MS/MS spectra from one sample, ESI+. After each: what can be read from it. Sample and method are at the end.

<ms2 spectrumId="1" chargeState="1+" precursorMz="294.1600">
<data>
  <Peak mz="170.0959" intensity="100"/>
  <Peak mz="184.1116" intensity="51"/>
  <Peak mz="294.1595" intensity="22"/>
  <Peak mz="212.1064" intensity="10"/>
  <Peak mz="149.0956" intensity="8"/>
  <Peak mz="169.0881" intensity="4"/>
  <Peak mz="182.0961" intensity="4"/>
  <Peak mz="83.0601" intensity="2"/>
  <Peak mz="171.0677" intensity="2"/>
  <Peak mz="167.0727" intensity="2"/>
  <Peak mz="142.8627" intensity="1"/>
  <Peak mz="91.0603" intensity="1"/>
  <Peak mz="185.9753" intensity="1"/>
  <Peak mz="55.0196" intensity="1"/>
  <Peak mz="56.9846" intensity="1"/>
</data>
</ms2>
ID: Level 2: ondansetron | C18H19N3O | [M+H]+ | Cc1nccn1CC1CCc2c(c3ccccc3n2C)C1=O. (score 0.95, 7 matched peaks). It comes off at 100 s. Collision energy 35.
Peaks: m/z 83.0601 C4H7N2+ from *n1ccnc1C | m/z 170.0959 C12H12N+ | m/z 182.0961 C13H12N+ | m/z 184.1116 C13H14N+ | m/z 212.1064 C14H14NO+ from *CC1CCc2c(c3ccccc3n2C)C1=O | m/z 294.1595 precursor

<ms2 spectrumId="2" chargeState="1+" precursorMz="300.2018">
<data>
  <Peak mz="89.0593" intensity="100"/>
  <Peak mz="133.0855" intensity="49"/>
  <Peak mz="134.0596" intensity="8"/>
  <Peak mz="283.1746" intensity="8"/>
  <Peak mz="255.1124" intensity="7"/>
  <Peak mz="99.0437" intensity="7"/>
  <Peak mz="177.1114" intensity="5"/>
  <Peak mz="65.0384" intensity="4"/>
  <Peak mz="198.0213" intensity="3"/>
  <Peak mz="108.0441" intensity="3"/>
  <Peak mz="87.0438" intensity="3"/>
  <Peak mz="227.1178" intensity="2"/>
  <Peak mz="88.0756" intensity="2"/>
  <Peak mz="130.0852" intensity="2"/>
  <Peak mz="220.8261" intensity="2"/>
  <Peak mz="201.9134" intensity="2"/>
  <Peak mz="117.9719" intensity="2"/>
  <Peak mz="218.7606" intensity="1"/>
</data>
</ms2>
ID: Hexaethylene glycol, OCCOCCOCCOCCOCCOCCO or a close isomer (C12H26O7, [M+NH4]+). Confidence 0.91. It comes off at 97 s. Collision energy 35.
Peaks: m/z 89.0593 C4H9O2+ | m/z 99.0437 C5H7O2+ | m/z 133.0855 C6H13O3+ | m/z 283.1746 C12H27O7+ (NH3 lost)
Candidates for C12H26O7 [M+NH4]+, with the chance of each: Hexaethylene glycol, OCCOCCOCCOCCOCCOCCO, p=0.45 | other, p=0.55

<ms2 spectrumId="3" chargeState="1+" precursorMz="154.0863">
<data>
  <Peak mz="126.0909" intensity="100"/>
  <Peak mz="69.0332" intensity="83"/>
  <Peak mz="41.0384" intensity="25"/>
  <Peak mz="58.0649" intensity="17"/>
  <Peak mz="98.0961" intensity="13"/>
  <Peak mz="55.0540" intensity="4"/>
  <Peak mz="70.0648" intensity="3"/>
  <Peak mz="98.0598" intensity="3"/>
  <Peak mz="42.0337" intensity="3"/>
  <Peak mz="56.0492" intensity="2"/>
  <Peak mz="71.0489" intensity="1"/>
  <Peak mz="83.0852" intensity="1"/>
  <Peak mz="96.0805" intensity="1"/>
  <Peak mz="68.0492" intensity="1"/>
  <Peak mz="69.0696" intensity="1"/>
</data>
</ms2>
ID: The ion is C8H12NO2+. Class: Carboxylic acids and derivatives. Confidence 1.00. It comes off at 84 s. Collision energy 35.
Peaks: m/z 41.0384 C3H5+ | m/z 55.0540 C4H7+ (C4H5NO2 lost) | m/z 58.0649 C3H8N+ (C5H4O2 lost) | m/z 69.0332 C4H5O+ (C4H7NO lost) | m/z 98.0961 C6H12N+ (C2O2 lost) | m/z 126.0909 C7H12NO+ (CO lost)

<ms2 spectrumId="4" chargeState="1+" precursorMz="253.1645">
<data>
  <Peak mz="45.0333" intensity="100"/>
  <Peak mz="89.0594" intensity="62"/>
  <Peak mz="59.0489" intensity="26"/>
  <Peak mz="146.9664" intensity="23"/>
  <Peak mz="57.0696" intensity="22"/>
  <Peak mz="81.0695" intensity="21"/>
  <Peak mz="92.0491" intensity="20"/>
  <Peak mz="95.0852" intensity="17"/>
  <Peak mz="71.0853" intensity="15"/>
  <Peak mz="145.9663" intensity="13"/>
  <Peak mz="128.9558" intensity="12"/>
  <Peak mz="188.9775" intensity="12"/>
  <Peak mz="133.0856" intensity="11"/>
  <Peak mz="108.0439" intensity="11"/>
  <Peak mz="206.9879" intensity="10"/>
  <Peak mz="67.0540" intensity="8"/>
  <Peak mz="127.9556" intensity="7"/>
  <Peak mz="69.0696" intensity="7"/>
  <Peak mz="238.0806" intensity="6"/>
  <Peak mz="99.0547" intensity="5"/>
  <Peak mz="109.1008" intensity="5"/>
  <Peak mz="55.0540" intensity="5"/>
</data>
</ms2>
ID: C11H25O6+; most likely C11H24O6 as [M+H]+. No structure assigned. Class: Organooxygen compounds. Confidence 0.96. It comes off at 88 s. Collision energy 35.
Peaks: m/z 45.0333 C2H5O+ | m/z 55.0540 C4H7+ | m/z 57.0696 C4H9+ | m/z 59.0489 C3H7O+ | m/z 67.0540 C5H7+ | m/z 69.0696 C5H9+ | m/z 71.0853 C5H11+ | m/z 81.0695 C6H9+ | m/z 89.0594 C4H9O2+ | m/z 95.0852 C7H11+ | m/z 109.1008 C8H13+ | m/z 133.0856 C6H13O3+

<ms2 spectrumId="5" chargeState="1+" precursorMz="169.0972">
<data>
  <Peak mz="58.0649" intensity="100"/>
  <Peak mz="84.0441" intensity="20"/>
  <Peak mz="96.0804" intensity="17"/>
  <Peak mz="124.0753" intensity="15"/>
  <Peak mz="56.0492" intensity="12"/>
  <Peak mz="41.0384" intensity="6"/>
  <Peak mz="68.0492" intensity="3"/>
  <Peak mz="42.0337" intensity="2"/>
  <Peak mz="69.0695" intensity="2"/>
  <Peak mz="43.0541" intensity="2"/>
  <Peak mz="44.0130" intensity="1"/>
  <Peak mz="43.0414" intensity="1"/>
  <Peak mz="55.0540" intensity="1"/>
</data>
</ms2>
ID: C8H13N2O2+; most likely C8H12N2O2 as [M+H]+. No structure assigned. Confidence 0.78. It comes off at 89 s. Collision energy 35.
Peaks: m/z 41.0384 C3H5+ | m/z 56.0492 C3H6N+ | m/z 58.0649 C3H8N+ | m/z 84.0441 C4H6NO+ (C4H7NO lost) | m/z 96.0804 C6H10N+ (C2H3NO2 lost) | m/z 124.0753 C7H10NO+ (CH3NO lost)

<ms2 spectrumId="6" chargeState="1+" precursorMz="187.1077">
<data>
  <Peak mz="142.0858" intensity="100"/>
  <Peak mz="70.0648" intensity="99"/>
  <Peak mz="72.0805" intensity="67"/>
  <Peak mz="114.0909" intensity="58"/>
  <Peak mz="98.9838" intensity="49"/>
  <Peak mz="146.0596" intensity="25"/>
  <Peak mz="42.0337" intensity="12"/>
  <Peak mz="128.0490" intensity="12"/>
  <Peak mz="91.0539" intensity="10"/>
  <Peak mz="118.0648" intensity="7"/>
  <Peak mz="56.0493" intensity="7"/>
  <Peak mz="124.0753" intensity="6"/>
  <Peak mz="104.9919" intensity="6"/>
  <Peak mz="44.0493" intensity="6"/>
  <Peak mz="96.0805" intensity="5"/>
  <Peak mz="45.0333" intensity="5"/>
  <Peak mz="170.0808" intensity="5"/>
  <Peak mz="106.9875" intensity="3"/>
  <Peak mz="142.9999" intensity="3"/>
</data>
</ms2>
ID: C8H15N2O3+; most likely C8H14N2O3 as [M+H]+. No structure assigned. Confidence 0.95. It comes off at 119 s. Collision energy 35.
Peaks: m/z 42.0337 C2H4N+ | m/z 44.0493 C2H6N+ | m/z 45.0333 C2H5O+ | m/z 56.0493 C3H6N+ | m/z 70.0648 C4H8N+ | m/z 72.0805 C4H10N+ | m/z 91.0539 C7H7+ (CH8N2O3 lost) | m/z 96.0805 C6H10N+ (C2H5NO3 lost) | m/z 114.0909 C6H12NO+ (C2H3NO2 lost) | m/z 124.0753 C7H10NO+ (CH5NO2 lost) | m/z 142.0858 C7H12NO2+ (CH3NO lost) | m/z 170.0808 C8H12NO3+ (NH3 lost)

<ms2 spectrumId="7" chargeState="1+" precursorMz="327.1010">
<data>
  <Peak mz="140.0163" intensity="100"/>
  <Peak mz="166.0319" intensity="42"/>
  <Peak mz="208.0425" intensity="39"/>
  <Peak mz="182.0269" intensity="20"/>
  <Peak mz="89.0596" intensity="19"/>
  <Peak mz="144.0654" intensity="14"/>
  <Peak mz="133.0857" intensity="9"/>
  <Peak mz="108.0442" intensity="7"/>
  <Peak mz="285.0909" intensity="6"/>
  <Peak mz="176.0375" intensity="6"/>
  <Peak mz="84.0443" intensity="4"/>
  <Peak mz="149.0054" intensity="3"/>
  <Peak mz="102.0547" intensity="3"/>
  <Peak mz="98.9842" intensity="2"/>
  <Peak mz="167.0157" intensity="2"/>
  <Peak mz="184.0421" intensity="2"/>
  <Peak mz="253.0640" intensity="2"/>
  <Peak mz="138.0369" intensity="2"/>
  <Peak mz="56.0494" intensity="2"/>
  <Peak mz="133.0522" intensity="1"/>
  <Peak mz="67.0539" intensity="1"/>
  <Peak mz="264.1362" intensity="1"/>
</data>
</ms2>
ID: C14H19N2O5S+; most likely C14H18N2O5S as [M+H]+. No structure assigned. Confidence 0.97. It comes off at 86 s. Collision energy 35.
Peaks: m/z 84.0443 C4H6NO+ | m/z 89.0596 C4H9O2+ | m/z 108.0442 C6H6NO+ | m/z 133.0857 C6H13O3+ | m/z 140.0163 C6H6NOS+ | m/z 144.0654 C6H10NO3+ | m/z 166.0319 C8H8NOS+ | m/z 176.0375 C6H10NO3S+ | m/z 182.0269 C8H8NO2S+ | m/z 208.0425 C10H10NO2S+
Candidates for C14H18N2O5S [M+H]+, with the chance of each: COC(=O)C(CSc1cc(NC(C)=O)ccc1O)NC(C)=O (in silico), p=0.22 | other, p=0.78

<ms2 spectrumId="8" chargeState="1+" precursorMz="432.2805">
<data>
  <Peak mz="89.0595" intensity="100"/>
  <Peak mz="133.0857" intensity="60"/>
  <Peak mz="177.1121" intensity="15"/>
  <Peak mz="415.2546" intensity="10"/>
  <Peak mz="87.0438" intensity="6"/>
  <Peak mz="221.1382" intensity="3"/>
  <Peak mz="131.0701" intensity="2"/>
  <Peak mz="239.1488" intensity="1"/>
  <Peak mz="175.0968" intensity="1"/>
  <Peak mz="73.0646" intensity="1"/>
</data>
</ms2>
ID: Nonaethylene glycol, OCCOCCOCCOCCOCCOCCOCCOCCOCCO or a close isomer (C18H38O10, [M+NH4]+). Class: Organooxygen compounds. Confidence 0.94. It comes off at 102 s. Collision energy 35.
Peaks: m/z 87.0438 C4H7O2+ | m/z 89.0595 C4H9O2+ | m/z 133.0857 C6H13O3+ | m/z 177.1121 C8H17O4+
Candidates for C18H38O10 [M+NH4]+, with the chance of each: Nonaethylene glycol, OCCOCCOCCOCCOCCOCCOCCOCCOCCO, p=0.44 | other, p=0.56

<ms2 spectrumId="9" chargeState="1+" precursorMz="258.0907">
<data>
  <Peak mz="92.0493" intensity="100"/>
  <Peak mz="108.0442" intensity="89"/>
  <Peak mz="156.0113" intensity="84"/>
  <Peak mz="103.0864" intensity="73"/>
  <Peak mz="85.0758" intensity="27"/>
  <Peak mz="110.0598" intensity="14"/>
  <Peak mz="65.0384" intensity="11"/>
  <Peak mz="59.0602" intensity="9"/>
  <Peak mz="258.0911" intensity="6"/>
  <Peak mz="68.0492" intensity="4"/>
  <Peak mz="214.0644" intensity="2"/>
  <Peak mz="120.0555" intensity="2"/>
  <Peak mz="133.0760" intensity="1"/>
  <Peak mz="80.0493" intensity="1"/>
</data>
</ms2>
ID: C10H16N3O3S+; most likely C10H15N3O3S as [M+H]+. No structure assigned. Confidence 0.97. It comes off at 82 s. Collision energy 35.
Peaks: m/z 59.0602 C2H7N2+ | m/z 65.0384 C5H5+ | m/z 68.0492 C4H6N+ | m/z 85.0758 C4H9N2+ | m/z 92.0493 C6H6N+ | m/z 103.0864 C4H11N2O+ | m/z 108.0442 C6H6NO+ | m/z 110.0598 C6H8NO+ | m/z 156.0113 C6H6NO2S+ | m/z 258.0911 precursor

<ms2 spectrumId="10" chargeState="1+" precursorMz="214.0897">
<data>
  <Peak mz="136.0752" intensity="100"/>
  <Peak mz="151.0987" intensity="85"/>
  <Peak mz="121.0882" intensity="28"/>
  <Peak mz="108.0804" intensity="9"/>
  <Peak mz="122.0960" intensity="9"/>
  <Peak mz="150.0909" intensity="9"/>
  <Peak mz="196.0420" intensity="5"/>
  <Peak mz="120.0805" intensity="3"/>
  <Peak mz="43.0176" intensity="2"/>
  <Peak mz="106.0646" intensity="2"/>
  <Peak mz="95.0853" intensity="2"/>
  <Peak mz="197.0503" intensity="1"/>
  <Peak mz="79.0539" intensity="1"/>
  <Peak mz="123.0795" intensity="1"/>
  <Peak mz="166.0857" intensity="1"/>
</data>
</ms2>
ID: C10H16NO2S+; most likely C10H15NO2S as [M+H]+. No structure assigned. Class: Pyridines and derivatives. Confidence 0.97. It comes off at 86 s. Collision energy 35.
Peaks: m/z 108.0804 C7H10N+ | m/z 121.0882 C8H11N+• | m/z 122.0960 C8H12N+ (C2H4O2S lost) | m/z 136.0752 C8H10NO+ (C2H6OS lost) | m/z 150.0909 C9H12NO+ (CH4OS lost) | m/z 151.0987 C9H13NO+•
Candidates for C10H15NO2S [M+H]+, with the chance of each: 4-methoxy-3,5-dimethyl-2-(methylsulfinylmethyl)pyridine, COc1c(C)cnc(CS(C)=O)c1C, p=0.27 | other, p=0.73

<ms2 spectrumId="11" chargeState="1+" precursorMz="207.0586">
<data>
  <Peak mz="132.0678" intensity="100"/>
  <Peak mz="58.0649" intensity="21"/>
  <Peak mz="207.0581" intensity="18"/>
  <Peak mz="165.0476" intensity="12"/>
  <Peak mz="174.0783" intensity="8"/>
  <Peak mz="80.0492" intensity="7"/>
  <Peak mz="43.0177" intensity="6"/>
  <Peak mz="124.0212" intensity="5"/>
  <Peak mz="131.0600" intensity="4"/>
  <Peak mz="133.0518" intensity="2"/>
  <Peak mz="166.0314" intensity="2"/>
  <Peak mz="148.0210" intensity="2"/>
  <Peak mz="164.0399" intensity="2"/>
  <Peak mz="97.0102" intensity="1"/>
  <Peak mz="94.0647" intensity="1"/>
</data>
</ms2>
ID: C10H11N2OS+; most likely C10H10N2OS as [M+H]+. No structure assigned. Confidence 0.92. It comes off at 93 s. Collision energy 35.
Peaks: m/z 43.0177 C2H3O+ | m/z 80.0492 C5H6N+ | m/z 124.0212 C6H6NS+ (C4H5NO lost) | m/z 132.0678 C8H8N2+• | m/z 165.0476 C8H9N2S+ (C2H2O lost) | m/z 207.0581 precursor

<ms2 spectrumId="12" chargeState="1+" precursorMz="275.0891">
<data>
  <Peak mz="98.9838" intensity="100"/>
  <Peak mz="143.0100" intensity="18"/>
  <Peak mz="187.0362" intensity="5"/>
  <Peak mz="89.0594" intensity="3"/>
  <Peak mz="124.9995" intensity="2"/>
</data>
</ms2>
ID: C8H20O8P+; most likely C8H19O8P as [M+H]+. No structure assigned. Class: Organic phosphoric acids and derivatives. Confidence 0.98. It comes off at 128 s. Collision energy 35.
Peaks: m/z 98.9838 H4O4P+ | m/z 143.0100 C2H8O5P+ | m/z 187.0362 C4H12O6P+ (C4H8O2 lost)
Candidates for C8H19O8P [M+H]+, with the chance of each: O=P(O)(OCCOCCO)OCCOCCO (in silico), p=0.08 | O=P(OCCO)(OCCO)OCCOCCO (in silico), p=0.08 | other, p=0.84

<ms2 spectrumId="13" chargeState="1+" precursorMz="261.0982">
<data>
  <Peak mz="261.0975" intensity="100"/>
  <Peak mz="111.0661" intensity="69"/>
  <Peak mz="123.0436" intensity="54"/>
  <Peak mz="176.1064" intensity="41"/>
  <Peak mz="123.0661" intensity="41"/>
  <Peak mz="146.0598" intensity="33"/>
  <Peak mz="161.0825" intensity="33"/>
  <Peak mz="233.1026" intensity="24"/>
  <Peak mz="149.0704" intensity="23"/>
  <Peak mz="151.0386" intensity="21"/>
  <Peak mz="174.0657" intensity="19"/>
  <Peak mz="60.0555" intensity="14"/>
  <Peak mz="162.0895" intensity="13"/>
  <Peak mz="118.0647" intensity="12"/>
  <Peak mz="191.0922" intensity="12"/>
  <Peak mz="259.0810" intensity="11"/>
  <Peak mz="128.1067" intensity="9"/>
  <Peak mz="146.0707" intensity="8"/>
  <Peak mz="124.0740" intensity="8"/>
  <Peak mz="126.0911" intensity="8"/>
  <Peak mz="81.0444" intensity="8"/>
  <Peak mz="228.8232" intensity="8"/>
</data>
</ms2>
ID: C12H13N4O3+; most likely C12H12N4O3 as [M+H]+. No structure assigned. Confidence 0.95. It comes off at 110 s. Collision energy 35.
Peaks: m/z 81.0444 C4H5N2+ | m/z 111.0661 C4H7N4+ | m/z 118.0647 C8H8N+ | m/z 123.0436 C7H7O2+ | m/z 123.0661 C5H7N4+ | m/z 124.0740 C5H8N4+• | m/z 146.0598 C9H8NO+ | m/z 146.0707 C8H8N3+ | m/z 149.0704 C8H9N2O+ | m/z 151.0386 C8H7O3+ | m/z 161.0825 C8H9N4+ | m/z 162.0895 C8H10N4+• | m/z 174.0657 C9H8N3O+ (C3H5NO2 lost) | m/z 191.0922 C9H11N4O+ (C3H2O2 lost) | m/z 233.1026 C11H13N4O2+ (CO lost) | m/z 261.0975 precursor

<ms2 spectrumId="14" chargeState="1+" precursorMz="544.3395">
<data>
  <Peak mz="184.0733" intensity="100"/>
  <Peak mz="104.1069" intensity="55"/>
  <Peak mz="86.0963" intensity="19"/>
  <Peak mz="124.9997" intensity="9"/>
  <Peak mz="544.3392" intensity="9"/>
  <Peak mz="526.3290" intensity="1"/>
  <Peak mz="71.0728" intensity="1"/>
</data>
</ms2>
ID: The ion is C26H52NNaO7P+. Another ion of the same compound would help confirm this. Confidence 0.91. It comes off at 99 s. Collision energy 35.
Peaks: m/z 86.0963 C5H12N+ | m/z 104.1069 C5H14NO+ | m/z 544.3392 precursor

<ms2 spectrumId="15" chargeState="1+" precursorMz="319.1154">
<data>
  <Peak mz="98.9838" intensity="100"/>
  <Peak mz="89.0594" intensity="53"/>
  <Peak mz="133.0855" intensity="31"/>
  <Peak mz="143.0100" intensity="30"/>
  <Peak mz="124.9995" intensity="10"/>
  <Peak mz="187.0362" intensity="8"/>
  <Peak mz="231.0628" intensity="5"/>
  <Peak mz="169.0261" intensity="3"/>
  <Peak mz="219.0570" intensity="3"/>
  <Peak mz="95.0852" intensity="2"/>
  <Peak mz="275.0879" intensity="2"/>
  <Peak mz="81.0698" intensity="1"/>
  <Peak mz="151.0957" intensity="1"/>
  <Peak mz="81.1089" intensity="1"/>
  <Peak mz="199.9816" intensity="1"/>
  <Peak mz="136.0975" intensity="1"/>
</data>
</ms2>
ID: C10H24O9P+; most likely C10H23O9P as [M+H]+. No structure assigned. Confidence 0.91. It comes off at 128 s. Collision energy 35.
Peaks: m/z 89.0594 C4H9O2+ | m/z 98.9838 H4O4P+ | m/z 124.9995 C2H6O4P+ | m/z 133.0855 C6H13O3+ | m/z 143.0100 C2H8O5P+ | m/z 187.0362 C4H12O6P+ | m/z 231.0628 C6H16O7P+ (C4H8O2 lost)
Candidates for C10H23O9P [M+H]+, with the chance of each: O=P(OCCO)(OCCO)OCCOCCOCCO (in silico), p=0.11 | O=P(O)(OCCOCCO)OCCOCCOCCO (in silico), p=0.05 | O=P(OCCO)(OCCOCCO)OCCOCCO (in silico), p=0.03 | O=P(O)(O)OCCOCCOCCOCCOCCO (in silico), p=0.03 | other, p=0.78

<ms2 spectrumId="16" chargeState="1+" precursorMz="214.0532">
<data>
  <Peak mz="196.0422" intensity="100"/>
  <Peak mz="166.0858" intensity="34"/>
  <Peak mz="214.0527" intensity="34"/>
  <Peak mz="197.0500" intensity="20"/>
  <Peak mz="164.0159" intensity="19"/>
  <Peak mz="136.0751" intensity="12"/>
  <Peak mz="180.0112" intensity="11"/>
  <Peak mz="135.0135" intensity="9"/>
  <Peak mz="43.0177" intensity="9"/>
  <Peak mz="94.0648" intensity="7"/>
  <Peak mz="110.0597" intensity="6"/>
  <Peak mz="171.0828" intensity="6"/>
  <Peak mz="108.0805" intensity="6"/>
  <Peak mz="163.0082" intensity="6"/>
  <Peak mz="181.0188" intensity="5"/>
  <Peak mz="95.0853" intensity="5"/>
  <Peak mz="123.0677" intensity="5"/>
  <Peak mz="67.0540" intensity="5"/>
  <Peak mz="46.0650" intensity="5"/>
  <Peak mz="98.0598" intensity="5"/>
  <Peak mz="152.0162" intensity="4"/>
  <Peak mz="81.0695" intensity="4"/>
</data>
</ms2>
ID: The ion is C9H12NO3S+. Confidence 0.98. It comes off at 98 s. Collision energy 35.
Peaks: m/z 43.0177 C2H3O+ | m/z 46.0650 C2H8N+ | m/z 67.0540 C5H7+ | m/z 81.0695 C6H9+ | m/z 94.0648 C6H8N+ | m/z 95.0853 C7H11+ | m/z 98.0598 C5H8NO+ | m/z 108.0805 C7H10N+ | m/z 110.0597 C6H8NO+ | m/z 136.0751 C8H10NO+ (CH2O2S lost) | m/z 152.0162 C7H6NOS+ (C2H6O2 lost) | m/z 164.0159 C8H6NOS+ (CH6O2 lost) | m/z 166.0858 C9H12NO2+ (OS lost) | m/z 180.0112 C8H6NO2S+ (CH6O lost) | m/z 196.0422 C9H10NO2S+ (H2O lost) | m/z 197.0500 C9H11NO2S+• | m/z 214.0527 precursor

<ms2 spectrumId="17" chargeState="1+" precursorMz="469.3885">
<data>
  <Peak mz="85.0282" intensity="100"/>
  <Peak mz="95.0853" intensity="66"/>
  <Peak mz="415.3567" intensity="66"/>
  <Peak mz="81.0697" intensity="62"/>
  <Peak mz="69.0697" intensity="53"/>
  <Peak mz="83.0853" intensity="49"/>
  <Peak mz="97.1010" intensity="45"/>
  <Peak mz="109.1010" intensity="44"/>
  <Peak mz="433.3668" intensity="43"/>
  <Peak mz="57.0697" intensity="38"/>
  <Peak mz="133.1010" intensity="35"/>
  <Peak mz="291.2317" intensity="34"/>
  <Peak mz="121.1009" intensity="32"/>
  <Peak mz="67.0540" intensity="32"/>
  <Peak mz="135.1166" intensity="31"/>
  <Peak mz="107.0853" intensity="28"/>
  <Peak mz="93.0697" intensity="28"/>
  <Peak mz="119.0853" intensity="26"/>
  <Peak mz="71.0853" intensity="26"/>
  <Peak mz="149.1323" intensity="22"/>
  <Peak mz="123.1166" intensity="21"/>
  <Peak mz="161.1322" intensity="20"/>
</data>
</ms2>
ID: Level 4: C28H52O5 | [M+H]+. It comes off at 81 s. Collision energy 35.
Peaks: m/z 57.0697 C4H9+ | m/z 67.0540 C5H7+ | m/z 69.0697 C5H9+ | m/z 71.0853 C5H11+ | m/z 81.0697 C6H9+ | m/z 83.0853 C6H11+ | m/z 85.0282 C4H5O2+ | m/z 93.0697 C7H9+ | m/z 95.0853 C7H11+ | m/z 97.1010 C7H13+ | m/z 107.0853 C8H11+ | m/z 109.1010 C8H13+ | m/z 119.0853 C9H11+ | m/z 121.1009 C9H13+ | m/z 123.1166 C9H15+ | m/z 133.1010 C10H13+ | m/z 135.1166 C10H15+ | m/z 149.1323 C11H17+ | m/z 161.1322 C12H17+ | m/z 415.3567 C28H47O2+ (3 H2O lost) | m/z 433.3668 C28H49O3+ (2 H2O lost)

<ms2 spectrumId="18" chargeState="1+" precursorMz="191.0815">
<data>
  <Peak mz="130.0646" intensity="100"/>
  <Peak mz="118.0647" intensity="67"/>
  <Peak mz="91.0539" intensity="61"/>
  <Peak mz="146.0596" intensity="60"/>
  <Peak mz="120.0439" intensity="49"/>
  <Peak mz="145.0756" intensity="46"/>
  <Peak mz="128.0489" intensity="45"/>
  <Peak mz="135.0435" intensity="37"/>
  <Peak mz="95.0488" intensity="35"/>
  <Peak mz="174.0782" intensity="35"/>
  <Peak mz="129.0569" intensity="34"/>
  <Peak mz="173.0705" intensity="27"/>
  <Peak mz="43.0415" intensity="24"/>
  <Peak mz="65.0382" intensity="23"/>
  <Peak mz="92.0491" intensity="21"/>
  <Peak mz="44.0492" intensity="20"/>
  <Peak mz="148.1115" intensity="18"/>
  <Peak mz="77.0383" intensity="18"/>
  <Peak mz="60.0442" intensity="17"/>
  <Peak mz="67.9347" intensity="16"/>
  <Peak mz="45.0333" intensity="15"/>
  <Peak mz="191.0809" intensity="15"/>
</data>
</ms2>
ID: C10H11N2O2+; most likely C10H10N2O2 as [M+H]+. No structure assigned. Confidence 0.87. It comes off at 120 s. Collision energy 35.
Peaks: m/z 44.0492 C2H6N+ | m/z 45.0333 C2H5O+ | m/z 60.0442 C2H6NO+ | m/z 65.0382 C5H5+ | m/z 77.0383 C6H5+ | m/z 91.0539 C7H7+ | m/z 92.0491 C6H6N+ (C4H5NO2 lost) | m/z 95.0488 C6H7O+ (C4H4N2O lost) | m/z 118.0647 C8H8N+ (C2H3NO2 lost) | m/z 120.0439 C7H6NO+ (C3H5NO lost) | m/z 128.0489 C9H6N+ (CH5NO2 lost) | m/z 129.0569 C9H7N+• | m/z 130.0646 C9H8N+ (CH3NO2 lost) | m/z 135.0435 C8H7O2+ (C2H4N2 lost) | m/z 145.0756 C9H9N2+ (CH2O2 lost) | m/z 146.0596 C9H8NO+ (CH3NO lost) | m/z 173.0705 C10H9N2O+ (H2O lost) | m/z 174.0782 C10H10N2O+• | m/z 191.0809 precursor

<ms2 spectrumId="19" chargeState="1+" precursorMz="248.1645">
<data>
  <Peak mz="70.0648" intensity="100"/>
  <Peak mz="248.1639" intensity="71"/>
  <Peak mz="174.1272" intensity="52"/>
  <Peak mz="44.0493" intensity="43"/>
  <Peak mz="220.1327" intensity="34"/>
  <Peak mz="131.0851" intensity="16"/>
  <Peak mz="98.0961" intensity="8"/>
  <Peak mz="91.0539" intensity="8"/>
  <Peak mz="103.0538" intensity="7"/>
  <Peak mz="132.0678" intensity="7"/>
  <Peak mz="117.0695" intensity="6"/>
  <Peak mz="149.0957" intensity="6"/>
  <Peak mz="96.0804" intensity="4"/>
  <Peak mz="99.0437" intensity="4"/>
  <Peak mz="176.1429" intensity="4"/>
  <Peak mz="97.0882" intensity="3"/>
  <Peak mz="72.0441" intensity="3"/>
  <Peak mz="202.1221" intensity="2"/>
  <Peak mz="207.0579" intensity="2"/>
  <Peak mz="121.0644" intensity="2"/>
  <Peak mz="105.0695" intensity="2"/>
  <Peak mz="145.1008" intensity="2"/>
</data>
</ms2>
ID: [M+H]+ of Meperidine (C15H21NO2); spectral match. CCOC(=O)C1(c2ccccc2)CCN(C)CC1. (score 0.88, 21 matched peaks). It comes off at 120 s. Collision energy 35.
Peaks: m/z 44.0493 C2H6N+ | m/z 70.0648 C4H8N+ | m/z 91.0539 C7H7+ | m/z 96.0804 C6H10N+ | m/z 98.0961 C6H12N+ | m/z 99.0437 C5H7O2+ | m/z 103.0538 C8H7+ | m/z 105.0695 C8H9+ | m/z 117.0695 C9H9+ | m/z 131.0851 C10H11+ | m/z 145.1008 C11H13+ | m/z 174.1272 C12H16N+ from *C1(c2ccccc2)CCN(C)CC1 | m/z 176.1429 C12H18N+ from *C1(c2ccccc2)CCN(C)CC1 | m/z 202.1221 C13H16NO+ (C2H6O lost) | m/z 220.1327 C13H18NO2+ (C2H4 lost) | m/z 248.1639 precursor

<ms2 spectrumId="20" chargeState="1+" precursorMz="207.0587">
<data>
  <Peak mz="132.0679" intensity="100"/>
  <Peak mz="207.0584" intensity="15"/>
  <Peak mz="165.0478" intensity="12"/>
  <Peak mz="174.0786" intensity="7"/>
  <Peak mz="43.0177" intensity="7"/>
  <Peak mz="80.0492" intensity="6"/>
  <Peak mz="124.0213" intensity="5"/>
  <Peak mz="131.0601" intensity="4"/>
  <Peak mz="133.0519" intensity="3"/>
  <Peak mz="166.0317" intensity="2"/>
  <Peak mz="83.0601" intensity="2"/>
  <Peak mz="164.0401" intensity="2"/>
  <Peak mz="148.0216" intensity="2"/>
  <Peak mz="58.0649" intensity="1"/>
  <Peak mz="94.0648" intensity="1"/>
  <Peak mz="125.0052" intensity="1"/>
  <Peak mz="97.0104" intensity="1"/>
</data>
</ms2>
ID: C10H11N2OS+; most likely C10H10N2OS as [M+H]+. No structure assigned. Confidence 0.96. It comes off at 126 s. Collision energy 35.
Peaks: m/z 43.0177 C2H3O+ | m/z 80.0492 C5H6N+ | m/z 124.0213 C6H6NS+ (C4H5NO lost) | m/z 132.0679 C8H8N2+• | m/z 165.0478 C8H9N2S+ (C2H2O lost) | m/z 207.0584 precursor

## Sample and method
Organism: Homo sapiens
Mass spectrometer: Thermo Orbitrap Fusion Lumos Tribrid
Clinical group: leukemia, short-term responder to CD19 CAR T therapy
Treatment: CD19 CAR T cell therapy
Method: HILIC positive
Time: day 28 after CAR T infusion
Material: bone marrow serum
Run details: sample source: Bone marrow serum
Project: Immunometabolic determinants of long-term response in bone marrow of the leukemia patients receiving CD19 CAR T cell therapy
